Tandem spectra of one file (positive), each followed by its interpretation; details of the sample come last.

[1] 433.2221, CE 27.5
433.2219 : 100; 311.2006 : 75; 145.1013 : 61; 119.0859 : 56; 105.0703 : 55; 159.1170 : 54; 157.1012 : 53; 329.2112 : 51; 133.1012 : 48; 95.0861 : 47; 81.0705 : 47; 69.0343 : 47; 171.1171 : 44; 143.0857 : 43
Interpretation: Ion formula C24H33O7+; adduct and structure open.
Peak formulas, by exact mass: 433.2219 precursor; 329.2112 C21H29O3+ (C3H4O4 lost); 311.2006 C21H27O2+ (C3H6O5 lost); 171.1171 C13H15+; 159.1170 C12H15+; 157.1012 C12H13+; 145.1013 C11H13+; 143.0857 C11H11+; 133.1012 C10H13+; 119.0859 C9H11+; 105.0703 C8H9+; 95.0861 C7H11+; 81.0705 C6H9+; 69.0343 C4H5O+

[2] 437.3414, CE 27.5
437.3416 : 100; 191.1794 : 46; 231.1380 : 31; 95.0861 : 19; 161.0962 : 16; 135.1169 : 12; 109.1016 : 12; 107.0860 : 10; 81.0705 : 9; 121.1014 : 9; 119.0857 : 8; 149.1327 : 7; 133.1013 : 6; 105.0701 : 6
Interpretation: Ion formula C30H45O2+; adduct and structure open.
Peak formulas, by exact mass: 437.3416 precursor; 231.1380 C15H19O2+; 191.1794 C14H23+; 161.0962 C11H13O+; 149.1327 C11H17+; 135.1169 C10H15+; 133.1013 C10H13+; 121.1014 C9H13+; 119.0857 C9H11+; 109.1016 C8H13+; 107.0860 C8H11+; 105.0701 C8H9+; 95.0861 C7H11+; 81.0705 C6H9+

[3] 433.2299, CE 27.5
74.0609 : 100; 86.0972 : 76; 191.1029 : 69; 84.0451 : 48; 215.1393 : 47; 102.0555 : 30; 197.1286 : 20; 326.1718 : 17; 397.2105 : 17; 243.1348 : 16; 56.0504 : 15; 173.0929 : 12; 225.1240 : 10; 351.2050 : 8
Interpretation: Likely formula C18H32N4O8 ([M+H]+, ion C18H33N4O8+).
Peak formulas, by exact mass: 326.1718 C15H24N3O5+ (C3H9NO3 lost); 243.1348 C11H19N2O4+ (C7H14N2O4 lost); 225.1240 C11H17N2O3+; 215.1393 C10H19N2O3+; 197.1286 C10H17N2O2+; 191.1029 C7H15N2O4+; 173.0929 C7H13N2O3+; 102.0555 C4H8NO2+; 86.0972 C5H12N+; 84.0451 C4H6NO+; 74.0609 C3H8NO+; 56.0504 C3H6N+

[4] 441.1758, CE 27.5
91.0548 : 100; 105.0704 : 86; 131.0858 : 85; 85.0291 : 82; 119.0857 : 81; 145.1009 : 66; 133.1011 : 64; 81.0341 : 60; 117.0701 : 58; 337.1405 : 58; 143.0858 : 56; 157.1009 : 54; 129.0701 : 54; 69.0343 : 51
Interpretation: Ion formula C21H29O10+; adduct and structure open.
Peak formulas, by exact mass: 157.1009 C12H13+; 145.1009 C11H13+; 143.0858 C11H11+; 133.1011 C10H13+; 131.0858 C10H11+; 129.0701 C10H9+; 119.0857 C9H11+; 117.0701 C9H9+; 105.0704 C8H9+; 91.0548 C7H7+; 85.0291 C4H5O2+; 81.0341 C5H5O+; 69.0343 C4H5O+

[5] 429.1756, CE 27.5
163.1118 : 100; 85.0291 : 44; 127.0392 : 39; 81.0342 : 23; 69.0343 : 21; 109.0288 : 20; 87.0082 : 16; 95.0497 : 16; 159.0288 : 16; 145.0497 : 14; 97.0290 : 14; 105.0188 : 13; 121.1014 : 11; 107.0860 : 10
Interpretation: Likely formula C20H28O10 ([M+H]+, ion C20H29O10+).
Peak formulas, by exact mass: 163.1118 C11H15O+; 159.0288 C6H7O5+; 145.0497 C6H9O4+; 127.0392 C6H7O3+; 121.1014 C9H13+; 109.0288 C6H5O2+; 107.0860 C8H11+; 105.0188 C3H5O4+; 97.0290 C5H5O2+; 95.0497 C6H7O+; 87.0082 C3H3O3+; 85.0291 C4H5O2+; 81.0342 C5H5O+; 69.0343 C4H5O+

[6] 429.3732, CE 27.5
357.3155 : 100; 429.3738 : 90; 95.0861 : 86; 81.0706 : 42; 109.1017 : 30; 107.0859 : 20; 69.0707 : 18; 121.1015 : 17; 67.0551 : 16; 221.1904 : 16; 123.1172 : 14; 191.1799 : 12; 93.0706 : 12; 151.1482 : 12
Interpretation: Ion formula C29H49O2+; adduct and structure open.
Peak formulas, by exact mass: 429.3738 precursor; 357.3155 C25H41O+ (C4H8O lost); 221.1904 C15H25O+; 191.1799 C14H23+; 151.1482 C11H19+; 123.1172 C9H15+; 121.1015 C9H13+; 109.1017 C8H13+; 107.0859 C8H11+; 95.0861 C7H11+; 93.0706 C7H9+; 81.0706 C6H9+; 69.0707 C5H9+; 67.0551 C5H7+

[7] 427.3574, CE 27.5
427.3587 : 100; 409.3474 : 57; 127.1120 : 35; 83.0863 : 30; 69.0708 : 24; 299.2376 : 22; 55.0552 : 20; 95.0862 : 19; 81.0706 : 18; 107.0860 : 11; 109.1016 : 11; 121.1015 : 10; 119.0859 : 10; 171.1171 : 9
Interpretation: Ion formula C29H47O2+; adduct and structure open.
Peak formulas, by exact mass: 427.3587 precursor; 409.3474 C29H45O+ (H2O lost); 299.2376 C21H31O+ (C8H16O lost); 171.1171 C13H15+; 127.1120 C8H15O+; 121.1015 C9H13+; 119.0859 C9H11+; 109.1016 C8H13+; 107.0860 C8H11+; 95.0862 C7H11+; 83.0863 C6H11+; 81.0706 C6H9+; 69.0708 C5H9+; 55.0552 C4H7+

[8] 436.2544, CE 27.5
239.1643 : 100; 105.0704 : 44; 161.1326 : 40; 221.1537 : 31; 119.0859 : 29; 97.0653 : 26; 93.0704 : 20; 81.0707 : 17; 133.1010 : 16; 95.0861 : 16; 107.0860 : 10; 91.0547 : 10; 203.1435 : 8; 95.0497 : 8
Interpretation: Likely formula C20H34O9 ([M+NH4]+, ion C20H38NO9+).
Peak formulas, by exact mass: 239.1643 C14H23O3+ (C6H15NO6 lost); 221.1537 C14H21O2+; 203.1435 C14H19O+; 161.1326 C12H17+; 133.1010 C10H13+; 119.0859 C9H11+; 107.0860 C8H11+; 105.0704 C8H9+; 97.0653 C6H9O+; 95.0861 C7H11+; 95.0497 C6H7O+; 93.0704 C7H9+; 91.0547 C7H7+; 81.0707 C6H9+

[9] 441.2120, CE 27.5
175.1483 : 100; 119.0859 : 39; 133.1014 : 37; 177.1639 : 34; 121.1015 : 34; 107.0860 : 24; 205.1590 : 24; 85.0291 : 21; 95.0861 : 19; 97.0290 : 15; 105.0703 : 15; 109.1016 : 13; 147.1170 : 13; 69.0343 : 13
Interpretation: Ion formula C22H33O9+; adduct and structure open.
Peak formulas, by exact mass: 205.1590 C14H21O+; 177.1639 C13H21+; 175.1483 C13H19+; 147.1170 C11H15+; 133.1014 C10H13+; 121.1015 C9H13+; 119.0859 C9H11+; 109.1016 C8H13+; 107.0860 C8H11+; 105.0703 C8H9+; 97.0290 C5H5O2+; 95.0861 C7H11+; 85.0291 C4H5O2+; 69.0343 C4H5O+

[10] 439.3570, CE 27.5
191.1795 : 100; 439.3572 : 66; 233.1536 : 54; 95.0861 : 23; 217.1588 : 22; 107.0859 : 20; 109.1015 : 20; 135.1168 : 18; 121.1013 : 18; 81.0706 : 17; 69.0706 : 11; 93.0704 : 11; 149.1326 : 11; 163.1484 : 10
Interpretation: Ion formula C30H47O2+; adduct and structure open.
Peak formulas, by exact mass: 439.3572 precursor; 233.1536 C15H21O2+; 217.1588 C15H21O+; 191.1795 C14H23+; 163.1484 C12H19+; 149.1326 C11H17+; 135.1168 C10H15+; 121.1013 C9H13+; 109.1015 C8H13+; 107.0859 C8H11+; 95.0861 C7H11+; 93.0704 C7H9+; 81.0706 C6H9+; 69.0706 C5H9+

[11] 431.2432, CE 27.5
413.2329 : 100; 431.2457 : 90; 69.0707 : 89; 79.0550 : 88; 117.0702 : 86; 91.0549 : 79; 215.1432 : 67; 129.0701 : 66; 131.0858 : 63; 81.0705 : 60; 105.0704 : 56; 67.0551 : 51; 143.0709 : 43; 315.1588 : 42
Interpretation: Ion formula C25H35O6+; adduct and structure open.
Peak formulas, by exact mass: 431.2457 precursor; 413.2329 C25H33O5+ (H2O lost); 215.1432 C15H19O+; 143.0709 C7H11O3+; 131.0858 C10H11+; 129.0701 C10H9+; 117.0702 C9H9+; 105.0704 C8H9+; 91.0549 C7H7+; 81.0705 C6H9+; 79.0550 C6H7+; 69.0707 C5H9+; 67.0551 C5H7+

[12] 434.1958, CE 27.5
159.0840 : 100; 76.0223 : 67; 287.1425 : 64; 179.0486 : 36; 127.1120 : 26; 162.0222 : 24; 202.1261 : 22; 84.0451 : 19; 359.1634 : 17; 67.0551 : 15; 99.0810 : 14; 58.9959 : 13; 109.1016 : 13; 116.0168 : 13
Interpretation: Likely formula C18H31N3O7S ([M+H]+, ion C18H32N3O7S+). Class: Carboxylic acids and derivatives.
Peak formulas, by exact mass: 359.1634 C16H27N2O5S+ (C2H5NO2 lost); 287.1425 C13H23N2O3S+ (C5H9NO4 lost); 202.1261 C10H20NOS+; 162.0222 C5H8NO3S+; 159.0840 C8H15OS+; 127.1120 C8H15O+; 116.0168 C4H6NOS+; 109.1016 C8H13+; 99.0810 C6H11O+; 84.0451 C4H6NO+; 76.0223 C2H6NS+; 67.0551 C5H7+; 58.9959 C2H3S+
Chance of each structure for C18H31N3O7S [M+H]+: CCCCCC(=O)CCSCC(NC(=O)CCC(N)C(=O)O)C(=O)NCC(=O)O (in silico), p=0.21; not listed, p=0.79

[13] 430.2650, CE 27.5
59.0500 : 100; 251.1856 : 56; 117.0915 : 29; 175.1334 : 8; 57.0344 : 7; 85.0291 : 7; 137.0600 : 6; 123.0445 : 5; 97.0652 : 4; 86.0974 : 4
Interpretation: Likely formula C18H36O10 ([M+NH4]+, ion C18H40NO10+).
Peak formulas, by exact mass: 251.1856 C12H27O5+ (C6H13NO5 lost); 175.1334 C9H19O3+; 137.0600 C8H9O2+; 123.0445 C7H7O2+; 117.0915 C6H13O2+; 97.0652 C6H9O+; 85.0291 C4H5O2+; 59.0500 C3H7O+; 57.0344 C3H5O+

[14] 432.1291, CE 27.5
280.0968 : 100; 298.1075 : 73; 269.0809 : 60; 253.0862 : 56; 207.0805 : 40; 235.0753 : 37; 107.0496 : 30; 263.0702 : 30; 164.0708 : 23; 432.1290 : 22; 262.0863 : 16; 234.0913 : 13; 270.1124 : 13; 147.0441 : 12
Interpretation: Ion formula probably C21H22NO9+.
Peak formulas, by exact mass: 432.1290 precursor; 298.1075 C17H16NO4+ (C4H6O5 lost); 280.0968 C17H14NO3+ (C4H8O6 lost); 270.1124 C16H16NO3+ (C5H6O6 lost); 269.0809 C16H13O4+ (C5H9NO5 lost); 263.0702 C17H11O3+ (C4H11NO6 lost); 262.0863 C17H12NO2+ (C4H10O7 lost); 253.0862 C16H13O3+ (C5H9NO6 lost); 235.0753 C16H11O2+ (C5H11NO7 lost); 234.0913 C16H12NO+ (C5H10O8 lost); 207.0805 C15H11O+; 164.0708 C9H10NO2+; 147.0441 C9H7O2+; 107.0496 C7H7O+

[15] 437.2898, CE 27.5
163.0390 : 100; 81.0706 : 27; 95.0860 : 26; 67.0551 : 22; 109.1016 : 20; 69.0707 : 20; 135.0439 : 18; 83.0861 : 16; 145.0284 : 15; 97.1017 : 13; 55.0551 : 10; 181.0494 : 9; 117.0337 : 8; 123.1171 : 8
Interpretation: Likely formula C25H40O6 ([M+H]+, ion C25H41O6+).
Peak formulas, by exact mass: 181.0494 C9H9O4+; 163.0390 C9H7O3+; 145.0284 C9H5O2+; 135.0439 C8H7O2+; 123.1171 C9H15+; 117.0337 C8H5O+; 109.1016 C8H13+; 97.1017 C7H13+; 95.0860 C7H11+; 83.0861 C6H11+; 81.0706 C6H9+; 69.0707 C5H9+; 67.0551 C5H7+; 55.0551 C4H7+

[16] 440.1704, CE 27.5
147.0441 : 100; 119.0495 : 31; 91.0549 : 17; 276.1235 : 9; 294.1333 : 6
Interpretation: Ion formula probably C24H26NO7+.
Peak formulas, by exact mass: 294.1333 C15H20NO5+ (C9H6O2 lost); 276.1235 C15H18NO4+ (C9H8O3 lost); 147.0441 C9H7O2+; 119.0495 C8H7O+; 91.0549 C7H7+

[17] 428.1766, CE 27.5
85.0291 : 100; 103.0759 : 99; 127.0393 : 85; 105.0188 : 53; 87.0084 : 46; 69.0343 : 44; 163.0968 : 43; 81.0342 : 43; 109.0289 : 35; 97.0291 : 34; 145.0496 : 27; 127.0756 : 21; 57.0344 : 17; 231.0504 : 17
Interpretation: Likely formula C16H26O12 ([M+NH4]+, ion C16H30NO12+).
Peak formulas, by exact mass: 231.0504 C9H11O7+ (C7H19NO5 lost); 163.0968 C7H15O4+; 145.0496 C6H9O4+; 127.0756 C7H11O2+; 127.0393 C6H7O3+; 109.0289 C6H5O2+; 105.0188 C3H5O4+; 103.0759 C5H11O2+; 97.0291 C5H5O2+; 87.0084 C3H3O3+; 85.0291 C4H5O2+; 81.0342 C5H5O+; 69.0343 C4H5O+; 57.0344 C3H5O+

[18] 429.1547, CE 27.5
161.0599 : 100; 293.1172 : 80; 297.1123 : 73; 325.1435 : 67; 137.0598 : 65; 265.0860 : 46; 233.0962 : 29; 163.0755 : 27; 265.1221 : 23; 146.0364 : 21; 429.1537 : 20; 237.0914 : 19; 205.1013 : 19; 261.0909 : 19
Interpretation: Ion formula probably C23H25O8+.
Peak formulas, by exact mass: 429.1537 precursor; 325.1435 C20H21O4+ (C3H4O4 lost); 297.1123 C18H17O4+ (C5H8O4 lost); 293.1172 C19H17O3+ (C4H8O5 lost); 265.1221 C18H17O2+ (C5H8O6 lost); 265.0860 C17H13O3+ (C6H12O5 lost); 261.0909 C18H13O2+ (C5H12O6 lost); 237.0914 C16H13O2+ (C7H12O6 lost); 233.0962 C17H13O+ (C6H12O7 lost); 205.1013 C16H13+; 163.0755 C10H11O2+; 161.0599 C10H9O2+; 146.0364 C9H6O2+•; 137.0598 C8H9O2+

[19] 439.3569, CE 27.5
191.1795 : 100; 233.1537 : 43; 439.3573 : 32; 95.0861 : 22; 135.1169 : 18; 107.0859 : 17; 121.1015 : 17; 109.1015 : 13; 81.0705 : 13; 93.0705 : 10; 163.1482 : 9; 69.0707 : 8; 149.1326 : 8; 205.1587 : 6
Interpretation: Ion formula C30H47O2+; adduct and structure open. Class: Prenol lipids.
Peak formulas, by exact mass: 439.3573 precursor; 233.1537 C15H21O2+; 205.1587 C14H21O+; 191.1795 C14H23+; 163.1482 C12H19+; 149.1326 C11H17+; 135.1169 C10H15+; 121.1015 C9H13+; 109.1015 C8H13+; 107.0859 C8H11+; 95.0861 C7H11+; 93.0705 C7H9+; 81.0705 C6H9+; 69.0707 C5H9+

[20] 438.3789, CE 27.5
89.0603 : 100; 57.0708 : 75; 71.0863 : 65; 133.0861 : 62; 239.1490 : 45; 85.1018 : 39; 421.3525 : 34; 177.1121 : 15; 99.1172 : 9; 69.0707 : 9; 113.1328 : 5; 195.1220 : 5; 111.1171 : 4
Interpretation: Likely formula C23H48O6 ([M+NH4]+, ion C23H52NO6+).
Peak formulas, by exact mass: 421.3525 C23H49O6+ (NH3 lost); 239.1490 C10H23O6+ (C13H29N lost); 113.1328 C8H17+; 111.1171 C8H15+; 99.1172 C7H15+; 85.1018 C6H13+; 71.0863 C5H11+; 69.0707 C5H9+; 57.0708 C4H9+
Chance of each structure for C23H48O6 [M+NH4]+: 2-[2-[2-[2-(2-tridecoxyethoxy)ethoxy]ethoxy]ethoxy]ethanol, CCCCCCCCCCCCCOCCOCCOCCOCCOCCO, p=0.30; not listed, p=0.70

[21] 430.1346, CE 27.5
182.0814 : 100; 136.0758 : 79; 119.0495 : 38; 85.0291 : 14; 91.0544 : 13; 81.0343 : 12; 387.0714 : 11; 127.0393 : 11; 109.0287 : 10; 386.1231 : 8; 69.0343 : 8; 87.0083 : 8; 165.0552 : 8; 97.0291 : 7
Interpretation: Ion formula C18H24NO11+; adduct and structure open.
Peak formulas, by exact mass: 182.0814 C9H12NO3+; 165.0552 C9H9O3+; 136.0758 C8H10NO+; 127.0393 C6H7O3+; 119.0495 C8H7O+; 109.0287 C6H5O2+; 97.0291 C5H5O2+; 91.0544 C7H7+; 87.0083 C3H3O3+; 85.0291 C4H5O2+; 81.0343 C5H5O+; 69.0343 C4H5O+

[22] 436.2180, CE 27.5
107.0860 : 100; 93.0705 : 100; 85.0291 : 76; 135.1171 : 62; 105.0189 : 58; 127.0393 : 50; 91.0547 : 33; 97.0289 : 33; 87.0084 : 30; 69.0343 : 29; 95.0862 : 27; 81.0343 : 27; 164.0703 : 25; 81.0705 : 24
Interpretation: Ion formula C19H34NO10+; adduct and structure open.
Peak formulas, by exact mass: 164.0703 C9H10NO2+; 135.1171 C10H15+; 127.0393 C6H7O3+; 107.0860 C8H11+; 105.0189 C3H5O4+; 97.0289 C5H5O2+; 95.0862 C7H11+; 93.0705 C7H9+; 91.0547 C7H7+; 87.0084 C3H3O3+; 85.0291 C4H5O2+; 81.0705 C6H9+; 81.0343 C5H5O+; 69.0343 C4H5O+

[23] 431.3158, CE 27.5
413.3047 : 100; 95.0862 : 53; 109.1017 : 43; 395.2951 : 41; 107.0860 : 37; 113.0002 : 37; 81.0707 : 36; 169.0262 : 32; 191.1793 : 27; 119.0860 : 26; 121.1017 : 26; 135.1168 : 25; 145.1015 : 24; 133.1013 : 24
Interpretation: Ion formula C27H43O4+; adduct and structure open.
Peak formulas, by exact mass: 413.3047 C27H41O3+ (H2O lost); 395.2951 C27H39O2+ (2 H2O lost); 191.1793 C14H23+; 145.1015 C11H13+; 135.1168 C10H15+; 133.1013 C10H13+; 121.1017 C9H13+; 119.0860 C9H11+; 109.1017 C8H13+; 107.0860 C8H11+; 95.0862 C7H11+; 81.0707 C6H9+

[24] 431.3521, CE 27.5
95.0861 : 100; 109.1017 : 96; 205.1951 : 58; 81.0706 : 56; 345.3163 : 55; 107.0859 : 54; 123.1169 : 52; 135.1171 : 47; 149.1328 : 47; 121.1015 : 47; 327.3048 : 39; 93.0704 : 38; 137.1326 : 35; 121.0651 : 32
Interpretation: Ion formula C28H47O3+; adduct and structure open.
Peak formulas, by exact mass: 345.3163 C24H41O+ (C4H6O2 lost); 327.3048 C24H39+ (C4H8O3 lost); 205.1951 C15H25+; 149.1328 C11H17+; 137.1326 C10H17+; 135.1171 C10H15+; 123.1169 C9H15+; 121.1015 C9H13+; 121.0651 C8H9O+; 109.1017 C8H13+; 107.0859 C8H11+; 95.0861 C7H11+; 93.0704 C7H9+; 81.0706 C6H9+

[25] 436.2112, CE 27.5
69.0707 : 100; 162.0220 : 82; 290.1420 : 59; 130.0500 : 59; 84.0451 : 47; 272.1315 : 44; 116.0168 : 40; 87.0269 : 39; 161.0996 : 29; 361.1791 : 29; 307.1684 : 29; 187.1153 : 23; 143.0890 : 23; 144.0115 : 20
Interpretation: Likely formula C18H33N3O7S ([M+H]+, ion C18H34N3O7S+). Class: Carboxylic acids and derivatives.
Peak formulas, by exact mass: 361.1791 C16H29N2O5S+ (C2H5NO2 lost); 307.1684 C13H27N2O4S+ (C5H7NO3 lost); 290.1420 C13H24NO4S+ (C5H10N2O3 lost); 272.1315 C13H22NO3S+ (C5H12N2O4 lost); 187.1153 C10H19OS+; 162.0220 C5H8NO3S+; 161.0996 C8H17OS+; 144.0115 C5H6NO2S+; 143.0890 C8H15S+; 130.0500 C5H8NO3+; 116.0168 C4H6NOS+; 87.0269 C4H7S+; 84.0451 C4H6NO+; 69.0707 C5H9+

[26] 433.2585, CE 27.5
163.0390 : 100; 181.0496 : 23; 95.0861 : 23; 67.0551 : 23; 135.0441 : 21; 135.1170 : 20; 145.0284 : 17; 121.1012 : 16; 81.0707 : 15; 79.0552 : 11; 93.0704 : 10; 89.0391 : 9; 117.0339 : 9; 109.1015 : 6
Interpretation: Ion formula C25H37O6+; adduct and structure open.
Peak formulas, by exact mass: 181.0496 C9H9O4+; 163.0390 C9H7O3+; 145.0284 C9H5O2+; 135.1170 C10H15+; 135.0441 C8H7O2+; 121.1012 C9H13+; 117.0339 C8H5O+; 109.1015 C8H13+; 95.0861 C7H11+; 93.0704 C7H9+; 89.0391 C7H5+; 81.0707 C6H9+; 79.0552 C6H7+; 67.0551 C5H7+

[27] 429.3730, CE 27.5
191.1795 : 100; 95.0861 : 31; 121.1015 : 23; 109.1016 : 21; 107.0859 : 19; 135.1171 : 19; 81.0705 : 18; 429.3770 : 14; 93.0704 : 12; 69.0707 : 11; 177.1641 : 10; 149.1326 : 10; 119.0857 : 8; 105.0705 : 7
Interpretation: Ion formula C29H49O2+; adduct and structure open.
Peak formulas, by exact mass: 429.3770 precursor; 191.1795 C14H23+; 177.1641 C13H21+; 149.1326 C11H17+; 135.1171 C10H15+; 121.1015 C9H13+; 119.0857 C9H11+; 109.1016 C8H13+; 107.0859 C8H11+; 105.0705 C8H9+; 95.0861 C7H11+; 93.0704 C7H9+; 81.0705 C6H9+; 69.0707 C5H9+

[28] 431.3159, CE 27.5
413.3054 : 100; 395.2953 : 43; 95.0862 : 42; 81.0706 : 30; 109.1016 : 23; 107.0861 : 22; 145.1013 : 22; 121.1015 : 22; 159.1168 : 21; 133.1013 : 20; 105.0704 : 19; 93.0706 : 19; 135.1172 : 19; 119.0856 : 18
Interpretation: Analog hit: Deoxycholic acid | CC(CCC(=O)O)C1CCC2C3CCC4CC(O)CCC4(C)C3CC(O)C12C | [M+H-H2O]+ | delta +56.0262 | +C3H4O. Ion formula C27H43O4+. The scaffold is a hypothesis.
Peak formulas, by exact mass: 413.3054 C27H41O3+ (H2O lost); 395.2953 C27H39O2+ (2 H2O lost); 159.1168 C12H15+; 145.1013 C11H13+; 135.1172 C10H15+; 133.1013 C10H13+; 121.1015 C9H13+; 119.0856 C9H11+; 109.1016 C8H13+; 107.0861 C8H11+; 105.0704 C8H9+; 95.0862 C7H11+; 93.0706 C7H9+; 81.0706 C6H9+

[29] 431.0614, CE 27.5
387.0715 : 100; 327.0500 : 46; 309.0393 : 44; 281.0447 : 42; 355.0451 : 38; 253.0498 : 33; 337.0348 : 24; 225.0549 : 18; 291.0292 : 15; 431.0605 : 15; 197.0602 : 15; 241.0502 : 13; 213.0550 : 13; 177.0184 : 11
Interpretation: Precursor ion composition C20H15O11+; no structure assigned.
Peak formulas, by exact mass: 431.0605 precursor; 387.0715 C19H15O9+ (CO2 lost); 355.0451 C18H11O8+ (C2H4O3 lost); 327.0500 C17H11O7+ (C3H4O4 lost); 309.0393 C17H9O6+ (C3H6O5 lost); 281.0447 C16H9O5+ (C4H6O6 lost); 253.0498 C15H9O4+ (C5H6O7 lost); 241.0502 C14H9O4+ (C6H6O7 lost); 225.0549 C14H9O3+; 213.0550 C13H9O3+; 197.0602 C13H9O2+; 177.0184 C9H5O4+

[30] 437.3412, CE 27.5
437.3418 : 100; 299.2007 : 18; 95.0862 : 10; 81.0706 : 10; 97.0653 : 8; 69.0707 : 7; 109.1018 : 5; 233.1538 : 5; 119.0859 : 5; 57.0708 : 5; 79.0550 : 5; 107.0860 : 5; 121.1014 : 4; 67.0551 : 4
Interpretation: Ion formula C30H45O2+; adduct and structure open.
Peak formulas, by exact mass: 437.3418 precursor; 299.2007 C20H27O2+ (C10H18 lost); 233.1538 C15H21O2+; 121.1014 C9H13+; 119.0859 C9H11+; 109.1018 C8H13+; 107.0860 C8H11+; 97.0653 C6H9O+; 95.0862 C7H11+; 81.0706 C6H9+; 79.0550 C6H7+; 69.0707 C5H9+; 67.0551 C5H7+; 57.0708 C4H9+

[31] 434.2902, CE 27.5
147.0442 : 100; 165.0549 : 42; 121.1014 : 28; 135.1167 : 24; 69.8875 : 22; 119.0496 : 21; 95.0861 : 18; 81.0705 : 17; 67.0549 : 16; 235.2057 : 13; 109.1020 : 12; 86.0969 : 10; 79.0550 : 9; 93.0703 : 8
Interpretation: Likely formula C25H36O5 ([M+NH4]+, ion C25H40NO5+).
Peak formulas, by exact mass: 235.2057 C16H27O+ (C9H13NO4 lost); 165.0549 C9H9O3+; 147.0442 C9H7O2+; 135.1167 C10H15+; 121.1014 C9H13+; 119.0496 C8H7O+; 109.1020 C8H13+; 95.0861 C7H11+; 93.0703 C7H9+; 81.0705 C6H9+; 79.0550 C6H7+; 67.0549 C5H7+

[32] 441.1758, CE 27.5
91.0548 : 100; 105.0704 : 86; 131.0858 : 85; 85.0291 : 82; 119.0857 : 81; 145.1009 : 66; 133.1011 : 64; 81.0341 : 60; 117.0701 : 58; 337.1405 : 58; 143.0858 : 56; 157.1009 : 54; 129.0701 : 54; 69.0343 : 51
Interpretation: Ion formula C21H29O10+; adduct and structure open.
Peak formulas, by exact mass: 157.1009 C12H13+; 145.1009 C11H13+; 143.0858 C11H11+; 133.1011 C10H13+; 131.0858 C10H11+; 129.0701 C10H9+; 119.0857 C9H11+; 117.0701 C9H9+; 105.0704 C8H9+; 91.0548 C7H7+; 85.0291 C4H5O2+; 81.0341 C5H5O+; 69.0343 C4H5O+

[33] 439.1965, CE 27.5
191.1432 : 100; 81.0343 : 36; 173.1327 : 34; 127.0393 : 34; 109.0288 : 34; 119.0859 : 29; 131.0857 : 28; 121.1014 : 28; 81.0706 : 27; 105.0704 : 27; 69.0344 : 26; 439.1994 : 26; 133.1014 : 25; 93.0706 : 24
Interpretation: Ion formula C22H31O9+; adduct and structure open.
Peak formulas, by exact mass: 439.1994 precursor; 191.1432 C13H19O+; 173.1327 C13H17+; 133.1014 C10H13+; 131.0857 C10H11+; 127.0393 C6H7O3+; 121.1014 C9H13+; 119.0859 C9H11+; 109.0288 C6H5O2+; 105.0704 C8H9+; 93.0706 C7H9+; 81.0706 C6H9+; 81.0343 C5H5O+; 69.0344 C4H5O+

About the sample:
Species named by the depositors: Adiantum capillus-veneris
Acquired on: Q Exactive
Data set: Reference metabolome of Adiantum capillus-veneris, several tissues, redundant spectra removed
